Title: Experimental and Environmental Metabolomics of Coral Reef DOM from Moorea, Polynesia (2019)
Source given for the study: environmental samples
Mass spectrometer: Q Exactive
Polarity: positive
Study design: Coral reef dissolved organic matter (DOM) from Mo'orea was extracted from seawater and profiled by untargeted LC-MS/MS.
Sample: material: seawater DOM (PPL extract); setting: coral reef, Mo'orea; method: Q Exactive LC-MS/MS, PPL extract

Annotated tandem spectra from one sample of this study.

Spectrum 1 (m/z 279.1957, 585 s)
81.0701	52	C6H9+
85.0650	48	C5H9O+
93.0700	66	C7H9+
95.0493	30	C6H7O+
95.0856	81	C7H11+
99.0442	35	C5H7O2+
105.0700	48	C8H9+
107.0856	70	C8H11+
109.0650	41	C7H9O+
109.1013	33	C8H13+
111.0806	35	C7H11O+
119.0857	59	C9H11+
121.1013	54
123.0805	43
125.0962	44	C8H13O+
127.0755	31	C7H11O2+
131.0857	33	C10H11+
133.1013	69
135.0806	30
135.1169	30	C10H15+
145.1014	79
147.1170	44	C11H15+
149.0964	32
151.0755	33	C9H11O2+
151.1119	31	C10H15O+
159.1171	55	C12H15+
161.1328	45	C12H17+
167.1069	29	C10H15O2+
173.1327	34	C13H17+
185.1328	42	C14H17+ (loss of C3H10O3)
201.1640	39	C15H21+ (loss of C2H6O3)
203.1433	41	C14H19O+ (loss of C3H8O2)
219.1744	33	C15H23O+ (loss of C2H4O2)
225.1640	30	C17H21+ (loss of 3 H2O)
243.1747	54	C17H23O+ (loss of 2 H2O)
261.1854	100	C17H25O2+ (loss of H2O)
What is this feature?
Ion formula C17H27O3+; adduct and structure open. Estimated probability 1.00.

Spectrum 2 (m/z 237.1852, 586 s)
79.0545	17	C6H7+
81.0701	97	C6H9+
93.0699	33	C7H9+
95.0856	34	C7H11+
97.0648	28	C6H9O+
99.0441	17	C5H7O2+
105.0699	29	C8H9+
107.0856	38	C8H11+
109.0649	100	C7H9O+
109.1012	33	C8H13+
111.0805	20	C7H11O+
119.0856	57	C9H11+
121.1012	34
123.0805	17
125.0598	18	C7H9O2+
127.0754	94	C7H11O2+
131.0856	21
133.1012	50
145.1012	24
147.1170	15	C11H15+ (loss of C4H10O2)
149.1326	16	C11H17+ (loss of C4H8O2)
151.1118	47	C10H15O+ (loss of C5H10O)
155.0705	16
157.1014	16	C12H13+ (loss of C3H12O2)
159.0807	15
159.1170	42	C12H15+ (loss of C3H10O2)
161.1326	37	C12H17+ (loss of C3H8O2)
173.1326	19	C13H17+ (loss of C2H8O2)
177.1275	29	C12H17O+ (loss of C3H8O)
179.1432	45	C12H19O+ (loss of C3H6O)
201.1274	19
201.1638	17	C15H21+ (loss of 2 H2O)
205.1225	29
219.1389	16
219.1743	27	C15H23O+ (loss of H2O)
237.1852	30	precursor
Which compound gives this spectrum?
Ion C15H25O2+, likely [M+H]+ of C15H24O2; structure open. Estimated probability 0.86.

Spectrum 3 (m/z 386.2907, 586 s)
81.0701	15	C6H9+
85.0649	22	C5H9O+
93.0700	31	C7H9+
95.0492	15	C6H7O+
95.0856	24	C7H11+
99.0441	55	C5H7O2+
107.0856	21	C8H11+
109.0649	24	C7H9O+
111.0805	14	C7H11O+
119.0856	17	C9H11+
121.1012	16
123.0805	18
125.0962	16	C8H13O+
131.0856	14	C10H11+
133.1013	29
135.1168	17	C10H15+
141.0911	23	C8H13O2+
145.1013	16
147.1169	18	C11H15+
151.1119	28	C10H15O+
159.1169	17	C12H15+
167.1068	22	C10H15O2+
173.1326	59	C13H17+
177.1275	14	C12H17O+
179.1069	15	C11H15O2+
183.1017	19	C10H15O3+
191.1432	17	C13H19O+
225.1643	25
243.1745	19
265.1954	16
283.2058	46	C20H27O+
293.2113	58	C18H29O3+ (loss of C3H11NO2)
301.2164	56	C20H29O2+ (loss of CH11NO3)
319.2270	100	C20H31O3+ (loss of CH9NO2)
337.2376	79	C20H33O4+ (loss of CH7NO)
386.2862	15	precursor
Which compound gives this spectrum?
Ion C21H40NO5+, likely [M+NH4]+ of C21H36O5; structure open. Estimated probability 0.96.
